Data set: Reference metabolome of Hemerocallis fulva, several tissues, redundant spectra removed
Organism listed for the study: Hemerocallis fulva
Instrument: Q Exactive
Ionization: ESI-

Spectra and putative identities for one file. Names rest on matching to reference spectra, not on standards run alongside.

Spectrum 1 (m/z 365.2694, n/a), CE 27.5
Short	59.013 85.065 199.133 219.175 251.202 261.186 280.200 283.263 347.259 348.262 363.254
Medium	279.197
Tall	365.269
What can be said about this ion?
Composition C22H37O4-; not identified further.
Fragment ions: 365.269: C22H37O4- (precursor); 347.259: C22H35O3- (H2O lost); 279.197: C17H27O3- (C5H10O lost); 261.186: C17H25O2- (C5H12O2 lost); 219.175: C15H23O- (C7H14O3 lost); 199.133: C11H19O3- (C11H18O lost)

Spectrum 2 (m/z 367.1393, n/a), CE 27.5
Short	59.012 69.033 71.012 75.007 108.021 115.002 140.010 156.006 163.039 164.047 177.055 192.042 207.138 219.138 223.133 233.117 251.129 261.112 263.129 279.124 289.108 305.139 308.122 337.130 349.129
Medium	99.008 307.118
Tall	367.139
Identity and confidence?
Composition C18H23O8-; not identified further.
Fragment ions: 367.139: C18H23O8- (precursor); 349.129: C18H21O7- (H2O lost); 337.130: C17H21O7- (CH2O lost); 307.118: C16H19O6- (C2H4O2 lost); 305.139: C17H21O5- (CH2O3 lost); 289.108: C16H17O5- (C2H6O3 lost); 279.124: C15H19O5- (C3H4O3 lost); 263.129: C15H19O4- (C3H4O4 lost); 251.129: C14H19O4- (C4H4O4 lost); 223.133: C13H19O3- (C5H4O5 lost); 207.138: C13H19O2- (C5H4O6 lost); 177.055: C10H9O3- (C8H14O5 lost); 163.039: C9H7O3-

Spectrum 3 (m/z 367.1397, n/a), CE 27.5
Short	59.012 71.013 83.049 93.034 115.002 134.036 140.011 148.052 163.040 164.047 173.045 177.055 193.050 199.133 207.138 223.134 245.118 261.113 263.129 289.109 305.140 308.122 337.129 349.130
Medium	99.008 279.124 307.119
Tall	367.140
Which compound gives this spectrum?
Composition C18H23O8-; not identified further.
Fragment ions: 367.140: C18H23O8- (precursor); 349.130: C18H21O7- (H2O lost); 337.129: C17H21O7- (CH2O lost); 307.119: C16H19O6- (C2H4O2 lost); 305.140: C17H21O5- (CH2O3 lost); 279.124: C15H19O5- (C3H4O3 lost); 263.129: C15H19O4- (C3H4O4 lost); 261.113: C15H17O4- (C3H6O4 lost); 245.118: C15H17O3- (C3H6O5 lost); 223.134: C13H19O3- (C5H4O5 lost); 207.138: C13H19O2- (C5H4O6 lost); 199.133: C11H19O3- (C7H4O5 lost); 193.050: C10H9O4- (C8H14O4 lost); 177.055: C10H9O3- (C8H14O5 lost); 173.045: C7H9O5- (C11H14O3 lost); 163.040: C9H7O3-

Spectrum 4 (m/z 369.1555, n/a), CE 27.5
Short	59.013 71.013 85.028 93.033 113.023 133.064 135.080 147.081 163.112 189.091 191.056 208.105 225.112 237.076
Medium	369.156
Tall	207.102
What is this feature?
Ion C18H25O8-, likely [M-H]- of C18H26O8; structure open.
Fragment ions: 369.156: C18H25O8- (precursor); 237.076: C12H13O5- (C6H12O3 lost); 207.102: C12H15O3- (C6H10O5 lost)

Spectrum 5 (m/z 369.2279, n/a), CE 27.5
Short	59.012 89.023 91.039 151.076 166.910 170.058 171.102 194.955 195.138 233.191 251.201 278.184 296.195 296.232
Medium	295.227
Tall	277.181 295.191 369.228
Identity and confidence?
Composition C20H33O6-; not identified further.
Fragment ions: 369.228: C20H33O6- (precursor); 295.227: C18H31O3- (C2H2O3 lost); 295.191: C17H27O4- (C3H6O2 lost); 277.181: C17H25O3- (C3H8O3 lost)

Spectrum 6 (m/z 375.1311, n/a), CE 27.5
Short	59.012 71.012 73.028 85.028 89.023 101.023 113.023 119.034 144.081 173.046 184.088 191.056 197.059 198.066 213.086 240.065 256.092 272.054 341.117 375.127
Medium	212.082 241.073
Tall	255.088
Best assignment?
Level 2: Riboflavin | C17H20N4O6 | [M-H]- | C(C(O)C(O)C(O)CO)n1c2nc(=O)[nH]c(=O)c-2nc2cc(C)c(C)cc21 Isomers are not excluded.
Fragment ions: 212.082: C12H10N3O- (C5H9NO5 lost); 198.066: C11H8N3O- (C6H11NO5 lost); 184.088: C11H10N3- (C6H9NO6 lost)

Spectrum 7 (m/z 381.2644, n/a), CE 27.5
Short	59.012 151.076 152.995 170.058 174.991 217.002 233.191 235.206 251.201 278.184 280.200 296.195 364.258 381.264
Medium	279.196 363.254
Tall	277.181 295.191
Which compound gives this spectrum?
Ion C22H37O5-, likely [M-H]- of C22H38O5; structure open.
Fragment ions: 381.264: C22H37O5- (precursor); 363.254: C22H35O4- (H2O lost); 295.191: C17H27O4- (C5H10O lost); 279.196: C17H27O3- (C5H10O2 lost); 277.181: C17H25O3- (C5H12O2 lost)

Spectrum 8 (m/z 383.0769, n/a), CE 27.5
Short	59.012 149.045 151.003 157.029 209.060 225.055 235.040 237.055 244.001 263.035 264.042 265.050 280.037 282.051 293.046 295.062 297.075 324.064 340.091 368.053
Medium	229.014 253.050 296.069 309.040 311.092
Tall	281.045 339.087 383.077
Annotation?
Composition C20H15O8-; not identified further.
Fragment ions: 383.077: C20H15O8- (precursor); 339.087: C19H15O6- (CO2 lost); 324.064: C18H12O6-•; 311.092: C18H15O5- (C2O3 lost); 309.040: C17H9O6- (C3H6O2 lost); 296.069: C17H12O5-•; 293.046: C17H9O5- (C3H6O3 lost); 281.045: C16H9O5- (C4H6O3 lost); 265.050: C16H9O4- (C4H6O4 lost); 253.050: C15H9O4- (C5H6O4 lost); 237.055: C15H9O3- (C5H6O5 lost); 225.055: C14H9O3- (C6H6O5 lost); 209.060: C14H9O2- (C6H6O6 lost)

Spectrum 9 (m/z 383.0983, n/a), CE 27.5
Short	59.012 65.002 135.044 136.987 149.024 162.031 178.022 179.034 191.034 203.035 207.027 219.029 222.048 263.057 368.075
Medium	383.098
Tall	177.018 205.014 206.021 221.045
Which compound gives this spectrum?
Ion C17H19O10-, likely [M-H]- of C17H20O10; structure open.
Fragment ions: 383.098: C17H19O10- (precursor); 221.045: C11H9O5- (C6H10O5 lost)

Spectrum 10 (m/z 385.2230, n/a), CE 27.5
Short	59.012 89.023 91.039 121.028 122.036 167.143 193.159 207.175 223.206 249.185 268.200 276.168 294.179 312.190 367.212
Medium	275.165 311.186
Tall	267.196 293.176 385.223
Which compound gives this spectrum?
Composition C20H33O7-; not identified further.
Fragment ions: 385.223: C20H33O7- (precursor); 367.212: C20H31O6- (H2O lost); 311.186: C17H27O5- (C3H6O2 lost); 293.176: C17H25O4- (C3H8O3 lost); 275.165: C17H23O3- (C3H10O4 lost); 267.196: C16H27O3- (C4H6O4 lost); 249.185: C16H25O2- (C4H8O5 lost)

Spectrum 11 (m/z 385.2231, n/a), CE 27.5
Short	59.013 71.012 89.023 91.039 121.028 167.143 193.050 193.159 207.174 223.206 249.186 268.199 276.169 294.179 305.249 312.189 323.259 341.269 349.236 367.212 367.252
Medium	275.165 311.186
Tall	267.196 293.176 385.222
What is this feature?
Composition C20H33O7-; not identified further.
Fragment ions: 385.222: C20H33O7- (precursor); 311.186: C17H27O5- (C3H6O2 lost); 293.176: C17H25O4- (C3H8O3 lost); 275.165: C17H23O3- (C3H10O4 lost); 267.196: C16H27O3- (C4H6O4 lost); 249.186: C16H25O2- (C4H8O5 lost)

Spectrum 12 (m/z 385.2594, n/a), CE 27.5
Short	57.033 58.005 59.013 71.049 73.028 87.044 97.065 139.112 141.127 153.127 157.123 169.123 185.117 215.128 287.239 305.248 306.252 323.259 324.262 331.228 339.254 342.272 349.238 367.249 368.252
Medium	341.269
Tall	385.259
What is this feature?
Composition C21H37O6-; not identified further.
Fragment ions: 385.259: C21H37O6- (precursor); 367.249: C21H35O5- (H2O lost); 349.238: C21H33O4- (2 H2O lost); 341.269: C20H37O4- (CO2 lost); 339.254: C20H35O4- (CH2O2 lost); 331.228: C21H31O3- (3 H2O lost); 323.259: C20H35O3- (CH2O3 lost); 305.248: C20H33O2- (CH4O4 lost); 287.239: C20H31O- (CH6O5 lost); 215.128: C11H19O4- (C10H18O2 lost); 169.123: C10H17O2-

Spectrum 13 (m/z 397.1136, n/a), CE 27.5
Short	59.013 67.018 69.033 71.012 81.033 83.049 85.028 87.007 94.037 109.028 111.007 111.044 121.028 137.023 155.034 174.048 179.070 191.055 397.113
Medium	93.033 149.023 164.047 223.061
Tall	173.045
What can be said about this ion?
Ion C20H18FN4O2S-; neutral C20H19FN4O2S, RDBE 13; structure open.
Fragment ions: 397.113: C20H18FN4O2S- (precursor); 223.061: C12H12FOS- (C8H6N4O lost); 191.055: C8H12FO2S-; 173.045: C8H10FOS-; 164.047: C7H6N3O2-; 155.034: C8H8FS-; 93.033: C4H3N3-•

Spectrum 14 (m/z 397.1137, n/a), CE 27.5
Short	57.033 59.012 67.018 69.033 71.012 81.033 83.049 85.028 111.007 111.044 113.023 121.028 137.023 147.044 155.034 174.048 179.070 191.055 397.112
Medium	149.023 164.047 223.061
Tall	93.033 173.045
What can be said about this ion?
C20H18FN4O2S- fits the precursor and fragments; [M-H]- of C20H19FN4O2S. Structure not assigned.
Fragment ions: 397.112: C20H18FN4O2S- (precursor); 223.061: C12H12FOS- (C8H6N4O lost); 191.055: C8H12FO2S-; 173.045: C8H10FOS-; 164.047: C7H6N3O2-; 155.034: C8H8FS-; 93.033: C4H3N3-•

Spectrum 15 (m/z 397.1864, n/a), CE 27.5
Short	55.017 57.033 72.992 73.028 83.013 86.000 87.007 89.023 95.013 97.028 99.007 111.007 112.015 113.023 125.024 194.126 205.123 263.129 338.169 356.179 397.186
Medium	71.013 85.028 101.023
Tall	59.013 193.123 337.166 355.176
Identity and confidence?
Composition C20H29O8-; not identified further.
Fragment ions: 397.186: C20H29O8- (precursor); 355.176: C18H27O7- (C2H2O lost); 337.166: C18H25O6- (C2H4O2 lost); 205.123: C13H17O2- (C7H12O6 lost); 193.123: C12H17O2-

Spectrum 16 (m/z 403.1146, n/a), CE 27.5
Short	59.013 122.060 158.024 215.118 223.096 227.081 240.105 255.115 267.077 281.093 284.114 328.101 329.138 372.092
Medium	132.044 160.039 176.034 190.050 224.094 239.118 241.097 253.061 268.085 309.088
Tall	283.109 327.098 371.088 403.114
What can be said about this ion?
Ion C19H19N2O8-, likely [M-H]- of C19H20N2O8; structure open.
Fragment ions: 403.114: C19H19N2O8- (precursor); 371.088: C18H15N2O7- (CH4O lost); 327.098: C17H15N2O5- (C2H4O3 lost); 309.088: C17H13N2O4- (C2H6O4 lost); 283.109: C16H15N2O3- (C3H4O5 lost); 281.093: C16H13N2O3- (C3H6O5 lost); 268.085: C15H12N2O3-•; 255.115: C15H15N2O2- (C4H4O6 lost); 253.061: C14H9N2O3- (C5H10O5 lost); 239.118: C15H15N2O- (C4H4O7 lost); 215.118: C13H15N2O- (C6H4O7 lost)

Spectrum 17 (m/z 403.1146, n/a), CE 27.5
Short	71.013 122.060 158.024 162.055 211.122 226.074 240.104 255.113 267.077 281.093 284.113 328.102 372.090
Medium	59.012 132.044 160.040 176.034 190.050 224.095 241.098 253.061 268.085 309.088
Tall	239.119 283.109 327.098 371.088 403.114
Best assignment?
Ion C19H19N2O8-, likely [M-H]- of C19H20N2O8; structure open.
Fragment ions: 403.114: C19H19N2O8- (precursor); 371.088: C18H15N2O7- (CH4O lost); 327.098: C17H15N2O5- (C2H4O3 lost); 309.088: C17H13N2O4- (C2H6O4 lost); 283.109: C16H15N2O3- (C3H4O5 lost); 281.093: C16H13N2O3- (C3H6O5 lost); 268.085: C15H12N2O3-•; 267.077: C15H11N2O3- (C4H8O5 lost); 255.113: C15H15N2O2- (C4H4O6 lost); 253.061: C14H9N2O3- (C5H10O5 lost); 241.098: C14H13N2O2- (C5H6O6 lost); 239.119: C15H15N2O- (C4H4O7 lost); 190.050: C10H8NO3-; 162.055: C9H8NO2-; 160.040: C9H6NO2-

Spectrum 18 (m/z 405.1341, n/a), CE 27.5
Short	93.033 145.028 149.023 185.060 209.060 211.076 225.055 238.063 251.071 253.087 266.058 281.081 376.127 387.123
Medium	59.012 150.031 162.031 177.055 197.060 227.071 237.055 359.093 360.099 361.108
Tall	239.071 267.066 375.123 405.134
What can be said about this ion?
Ion C24H21O6-, likely [M-H]- of C24H22O6; structure open.
Fragment ions: 405.134: C24H21O6- (precursor); 375.123: C23H19O5- (CH2O lost); 361.108: C22H17O5- (C2H4O lost); 359.093: C22H15O5- (C2H6O lost); 281.081: C17H13O4- (C7H8O2 lost); 267.066: C16H11O4- (C8H10O2 lost); 266.058: C16H10O4-•; 253.087: C16H13O3- (C8H8O3 lost); 251.071: C16H11O3- (C8H10O3 lost); 239.071: C15H11O3- (C9H10O3 lost); 237.055: C15H9O3- (C9H12O3 lost); 227.071: C14H11O3- (C10H10O3 lost); 225.055: C14H9O3- (C10H12O3 lost); 211.076: C14H11O2- (C10H10O4 lost); 209.060: C14H9O2- (C10H12O4 lost); 197.060: C13H9O2-; 177.055: C10H9O3-

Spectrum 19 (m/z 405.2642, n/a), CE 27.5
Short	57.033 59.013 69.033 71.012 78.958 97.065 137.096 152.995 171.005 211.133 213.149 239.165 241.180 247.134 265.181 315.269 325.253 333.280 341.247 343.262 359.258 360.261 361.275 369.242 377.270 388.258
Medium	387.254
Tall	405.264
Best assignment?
Composition C24H37O5-; not identified further.
Fragment ions: 405.264: C24H37O5- (precursor); 387.254: C24H35O4- (H2O lost); 377.270: C23H37O4- (CO lost); 361.275: C23H37O3- (CO2 lost); 333.280: C22H37O2- (C2O3 lost); 315.269: C22H35O- (C2H2O4 lost); 265.181: C16H25O3- (C8H12O2 lost); 247.134: C15H19O3- (C9H18O2 lost); 241.180: C14H25O3- (C10H12O2 lost); 239.165: C14H23O3- (C10H14O2 lost); 213.149: C12H21O3- (C12H16O2 lost); 211.133: C12H19O3- (C12H18O2 lost)

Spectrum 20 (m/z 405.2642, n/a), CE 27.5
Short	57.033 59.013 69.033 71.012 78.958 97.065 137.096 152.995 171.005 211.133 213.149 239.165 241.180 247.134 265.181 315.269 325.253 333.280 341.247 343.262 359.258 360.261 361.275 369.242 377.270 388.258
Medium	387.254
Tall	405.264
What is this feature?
Composition C24H37O5-; not identified further.
Fragment ions: 405.264: C24H37O5- (precursor); 387.254: C24H35O4- (H2O lost); 377.270: C23H37O4- (CO lost); 361.275: C23H37O3- (CO2 lost); 333.280: C22H37O2- (C2O3 lost); 315.269: C22H35O- (C2H2O4 lost); 265.181: C16H25O3- (C8H12O2 lost); 247.134: C15H19O3- (C9H18O2 lost); 241.180: C14H25O3- (C10H12O2 lost); 239.165: C14H23O3- (C10H14O2 lost); 213.149: C12H21O3- (C12H16O2 lost); 211.133: C12H19O3- (C12H18O2 lost)

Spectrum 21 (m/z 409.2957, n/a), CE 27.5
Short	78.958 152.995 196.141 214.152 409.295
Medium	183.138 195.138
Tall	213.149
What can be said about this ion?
Composition C24H41O5-; not identified further.
Fragment ions: 409.295: C24H41O5- (precursor); 213.149: C12H21O3- (C12H20O2 lost); 195.138: C12H19O2-; 183.138: C11H19O2-

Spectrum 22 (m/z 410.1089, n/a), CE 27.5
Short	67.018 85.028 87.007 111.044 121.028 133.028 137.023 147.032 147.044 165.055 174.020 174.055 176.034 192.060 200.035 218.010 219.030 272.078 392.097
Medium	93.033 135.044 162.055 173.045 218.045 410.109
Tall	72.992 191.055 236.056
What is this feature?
Ion C18H20NO10-, likely [M-H]- of C18H21NO10; structure open.
Fragment ions: 410.109: C18H20NO10- (precursor); 236.056: C11H10NO5- (C7H10O5 lost); 218.045: C11H8NO4- (C7H12O6 lost); 200.035: C11H6NO3-; 191.055: C7H11O6-; 174.055: C10H8NO2-
